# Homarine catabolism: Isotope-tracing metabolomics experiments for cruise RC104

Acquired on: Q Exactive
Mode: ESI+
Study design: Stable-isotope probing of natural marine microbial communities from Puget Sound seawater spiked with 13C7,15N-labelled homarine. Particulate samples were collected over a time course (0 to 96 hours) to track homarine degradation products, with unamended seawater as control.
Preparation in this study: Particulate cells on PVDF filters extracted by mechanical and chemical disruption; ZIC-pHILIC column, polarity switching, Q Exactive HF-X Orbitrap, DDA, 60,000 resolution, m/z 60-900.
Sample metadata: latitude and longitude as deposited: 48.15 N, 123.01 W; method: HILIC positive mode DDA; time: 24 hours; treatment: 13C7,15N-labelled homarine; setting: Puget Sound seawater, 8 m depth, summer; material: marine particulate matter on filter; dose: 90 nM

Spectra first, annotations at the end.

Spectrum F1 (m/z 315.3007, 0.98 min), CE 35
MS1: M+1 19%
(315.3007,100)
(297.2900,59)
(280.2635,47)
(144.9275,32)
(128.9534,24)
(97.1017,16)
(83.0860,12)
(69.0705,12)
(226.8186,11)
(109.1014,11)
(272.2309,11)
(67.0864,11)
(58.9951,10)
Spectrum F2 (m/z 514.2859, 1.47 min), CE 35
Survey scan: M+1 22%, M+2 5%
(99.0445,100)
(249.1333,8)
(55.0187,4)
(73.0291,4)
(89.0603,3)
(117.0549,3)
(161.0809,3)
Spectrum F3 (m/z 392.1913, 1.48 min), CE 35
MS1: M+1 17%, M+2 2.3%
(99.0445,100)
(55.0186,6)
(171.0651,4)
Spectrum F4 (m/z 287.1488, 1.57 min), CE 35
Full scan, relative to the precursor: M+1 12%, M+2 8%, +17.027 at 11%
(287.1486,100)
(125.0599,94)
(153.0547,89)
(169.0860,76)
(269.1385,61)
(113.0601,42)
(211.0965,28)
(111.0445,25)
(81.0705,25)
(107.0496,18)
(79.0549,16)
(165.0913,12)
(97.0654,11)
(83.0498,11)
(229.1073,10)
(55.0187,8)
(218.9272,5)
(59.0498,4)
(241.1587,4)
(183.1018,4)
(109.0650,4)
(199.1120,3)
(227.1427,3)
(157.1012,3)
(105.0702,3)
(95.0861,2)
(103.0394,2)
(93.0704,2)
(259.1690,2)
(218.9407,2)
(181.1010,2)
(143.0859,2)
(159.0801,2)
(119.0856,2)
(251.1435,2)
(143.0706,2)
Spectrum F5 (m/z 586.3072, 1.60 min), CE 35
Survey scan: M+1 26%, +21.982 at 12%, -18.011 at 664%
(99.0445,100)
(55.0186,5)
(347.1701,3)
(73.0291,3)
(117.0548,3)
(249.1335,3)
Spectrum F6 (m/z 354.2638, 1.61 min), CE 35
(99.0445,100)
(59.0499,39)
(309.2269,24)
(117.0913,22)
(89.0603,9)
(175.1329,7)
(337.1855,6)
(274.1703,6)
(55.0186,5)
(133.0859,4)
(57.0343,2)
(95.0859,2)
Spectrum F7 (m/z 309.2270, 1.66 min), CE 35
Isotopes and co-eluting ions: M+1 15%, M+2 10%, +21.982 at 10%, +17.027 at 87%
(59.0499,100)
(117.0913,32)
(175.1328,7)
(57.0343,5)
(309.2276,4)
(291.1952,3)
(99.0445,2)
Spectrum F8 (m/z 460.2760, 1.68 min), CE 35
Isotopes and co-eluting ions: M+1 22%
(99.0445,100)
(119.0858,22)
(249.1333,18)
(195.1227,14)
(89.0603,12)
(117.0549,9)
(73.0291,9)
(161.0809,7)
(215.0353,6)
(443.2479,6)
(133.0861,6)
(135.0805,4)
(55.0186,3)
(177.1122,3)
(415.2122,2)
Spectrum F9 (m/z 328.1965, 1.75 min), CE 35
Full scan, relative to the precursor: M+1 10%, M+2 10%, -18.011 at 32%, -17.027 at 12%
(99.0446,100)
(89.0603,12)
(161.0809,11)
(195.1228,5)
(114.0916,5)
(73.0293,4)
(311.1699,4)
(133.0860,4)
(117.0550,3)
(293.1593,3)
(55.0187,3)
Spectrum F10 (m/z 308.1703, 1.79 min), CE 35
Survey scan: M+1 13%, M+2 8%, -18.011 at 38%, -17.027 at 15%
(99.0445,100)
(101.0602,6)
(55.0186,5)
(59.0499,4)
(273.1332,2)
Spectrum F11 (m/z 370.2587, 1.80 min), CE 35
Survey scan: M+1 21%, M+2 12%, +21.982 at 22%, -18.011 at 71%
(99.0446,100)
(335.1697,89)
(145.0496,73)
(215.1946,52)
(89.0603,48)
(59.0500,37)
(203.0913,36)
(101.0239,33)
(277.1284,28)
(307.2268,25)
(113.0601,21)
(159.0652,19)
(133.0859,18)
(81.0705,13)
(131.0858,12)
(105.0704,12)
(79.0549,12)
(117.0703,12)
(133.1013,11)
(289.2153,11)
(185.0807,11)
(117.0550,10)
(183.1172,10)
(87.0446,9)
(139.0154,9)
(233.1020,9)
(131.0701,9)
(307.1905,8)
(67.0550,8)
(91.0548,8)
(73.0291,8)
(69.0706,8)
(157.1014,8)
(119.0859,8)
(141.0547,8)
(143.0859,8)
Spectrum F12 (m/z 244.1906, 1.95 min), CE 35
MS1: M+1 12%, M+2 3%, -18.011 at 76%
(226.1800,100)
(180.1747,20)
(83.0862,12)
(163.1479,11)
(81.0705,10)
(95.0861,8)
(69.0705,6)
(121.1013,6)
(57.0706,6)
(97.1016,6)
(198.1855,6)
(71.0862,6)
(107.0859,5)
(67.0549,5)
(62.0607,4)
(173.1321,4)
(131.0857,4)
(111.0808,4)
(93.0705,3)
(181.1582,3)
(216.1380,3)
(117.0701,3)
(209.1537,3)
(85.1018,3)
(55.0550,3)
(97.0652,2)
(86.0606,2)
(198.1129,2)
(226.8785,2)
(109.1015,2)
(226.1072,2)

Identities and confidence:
F1 (315.3007): Composition C18H39N2O2+; not identified further.
Fragment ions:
  69.0705: C5H9+
  83.0860: C6H11+
  97.1017: C7H13+
  109.1014: C8H13+
  280.2635: C18H34NO+ loss of H2O + NH3
  297.2900: C18H37N2O+ loss of H2O
  315.3007: C18H39N2O2+ precursor
F2 (514.2859): Ion C22H44NO12+, likely [M+NH4]+ of C22H40O12; structure open.
Fragment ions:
  55.0187: C3H3O+
  73.0291: C3H5O2+
  99.0445: C5H7O2+
  249.1333: C11H21O6+
Possible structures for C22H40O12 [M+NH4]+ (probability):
  C=CC(=O)OCCOCCOCCOCCOCCOCCOCCOCCOCCC(=O)O: 6%
  O=C1CCOCCOCCOCCOCCOC(=O)CCOCCOCCOCCOCCO1 (in silico): 5%
  none of these: 89%
F3 (392.1913): Ion C17H30NO9+, likely [M+NH4]+ of C17H26O9; structure open.
Fragment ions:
  55.0186: C3H3O+
  99.0445: C5H7O2+
Possible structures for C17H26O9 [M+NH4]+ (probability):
  C=CC(=O)OCCOCCOCCOCCOC(=O)CCOC(=O)C=C (in silico): 17%
  none of these: 83%
F4 (287.1488): Composition C14H23O6+; not identified further.
Fragment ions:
  55.0187: C3H3O+
  59.0498: C3H7O+
  79.0549: C6H7+
  81.0705: C6H9+
  83.0498: C5H7O+
  97.0654: C6H9O+ loss of C8H14O5
  107.0496: C7H7O+ loss of C7H16O5
  109.0650: C7H9O+ loss of C7H14O5
  111.0445: C6H7O2+ loss of C8H16O4
  113.0601: C6H9O2+ loss of C8H14O4
  125.0599: C7H9O2+ loss of C7H14O4
  153.0547: C8H9O3+ loss of C6H14O3
  165.0913: C10H13O2+ loss of C4H10O4
  169.0860: C9H13O3+ loss of C5H10O3
  183.1018: C10H15O3+ loss of C4H8O3
  211.0965: C11H15O4+ loss of C3H8O2
  229.1073: C11H17O5+ loss of C3H6O
  269.1385: C14H21O5+ loss of H2O
  287.1486: C14H23O6+ precursor
F5 (586.3072): Tentative composition C25H48NO14+. This ion alone may not settle the call.
Fragment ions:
  55.0186: C3H3O+
  99.0445: C5H7O2+
F6 (354.2638): Composition C20H36NO4+; not identified further.
Fragment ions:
  55.0186: C3H3O+
  59.0499: C3H7O+
  99.0445: C5H7O2+
  117.0913: C6H13O2+
  175.1329: C9H19O3+ loss of C11H17NO
F7 (309.2270): Composition C15H33O6+; not identified further.
Fragment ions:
  57.0343: C3H5O+
  59.0499: C3H7O+
  117.0913: C6H13O2+ loss of C9H20O4
  175.1328: C9H19O3+ loss of C6H14O3
  309.2276: C15H33O6+ precursor
F8 (460.2760): Ion C19H42NO11+, likely [M+NH4]+ of C19H38O11; structure open.
Fragment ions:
  73.0291: C3H5O2+
  89.0603: C4H9O2+
  99.0445: C5H7O2+
  117.0549: C5H9O3+
  119.0858: C9H11+
  133.0861: C6H13O3+
  135.0805: C9H11O+
  161.0809: C7H13O4+
  195.1227: C8H19O5+
  249.1333: C11H21O6+
Possible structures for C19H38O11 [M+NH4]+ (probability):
  O=C(O)CCOCCOCCOCCOCCOCCOCCOCCOCCO: 20%
  O=C(CCOCCOCCOCCOCCO)OCCOCCOCCOCCO (in silico): 15%
  none of these: 65%
F9 (328.1965): Composition C13H30NO8+; not identified further.
Fragment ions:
  73.0293: C3H5O2+
  89.0603: C4H9O2+
  99.0446: C5H7O2+
  161.0809: C7H13O4+ loss of C6H17NO4
  195.1228: C8H19O5+ loss of C5H11NO3
F10 (308.1703): Ion C13H26NO7+, likely [M+NH4]+ of C13H22O7; structure open. Likely class: Carboxylic acids and derivatives.
Fragment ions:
  55.0186: C3H3O+
  59.0499: C3H7O+
  99.0445: C5H7O2+
  101.0602: C5H9O2+
F11 (370.2587): Ion C20H36NO5+, likely [M+NH4]+ of C20H32O5; structure open.
Fragment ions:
  59.0500: C3H7O+
  67.0550: C5H7+
  69.0706: C5H9+
  73.0291: C3H5O2+
  79.0549: C6H7+
  81.0705: C6H9+
  87.0446: C4H7O2+
  91.0548: C7H7+
  99.0446: C5H7O2+
  101.0239: C4H5O3+
  105.0704: C8H9+
  113.0601: C6H9O2+
  117.0550: C5H9O3+
  117.0703: C9H9+
  119.0859: C9H11+
  131.0701: C6H11O3+
  131.0858: C10H11+
  133.1013: C10H13+
  141.0547: C7H9O3+
  143.0859: C11H11+
  145.0496: C6H9O4+
  157.1014: C12H13+
  159.0652: C7H11O4+
  183.1172: C14H15+ loss of C6H21NO5
  185.0807: C9H13O4+ loss of C11H23NO
  203.0913: C9H15O5+ loss of C11H21N
  307.1905: C18H27O4+ loss of C2H9NO
  307.2268: C19H31O3+ loss of CH5NO2
Possible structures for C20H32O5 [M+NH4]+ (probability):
  Prostaglandin E2, CCCCCC(O)C=CC1C(O)CC(=O)C1CC=CCCCC(=O)O: 23%
  PGI2, CCCCCC(O)C=CC1C(O)CC2OC(=CCCCC(=O)O)CC21: 18%
  Prostaglandin H2, CCCCCC(O)C=CC1C2CC(OO2)C1CC=CCCCC(=O)O: 7%
  none of these: 52%
F12 (244.1906): Ion C13H26NO3+, likely [M+H]+ of C13H25NO3; structure open.
Fragment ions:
  57.0706: C4H9+ loss of C9H17NO3
  62.0607: C2H8NO+ loss of C11H18O2
  67.0549: C5H7+ loss of C8H19NO3
  69.0705: C5H9+ loss of C8H17NO3
  71.0862: C5H11+ loss of C8H15NO3
  81.0705: C6H9+ loss of C7H17NO3
  83.0862: C6H11+ loss of C7H15NO3
  95.0861: C7H11+ loss of C6H15NO3
  97.1016: C7H13+ loss of C6H13NO3
  107.0859: C8H11+ loss of C5H15NO3
  121.1013: C9H13+ loss of C4H13NO3
  163.1479: C12H19+ loss of CH7NO3
  180.1747: C12H22N+ loss of CH2O2 + H2O
  198.1855: C12H24NO+ loss of CH2O2
  226.1800: C13H24NO2+ loss of H2O
Possible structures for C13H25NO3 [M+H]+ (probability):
  13-amino-13-oxotridecanoic acid, NC(=O)CCCCCCCCCCCC(=O)O (in silico): 21%
  none of these: 79%
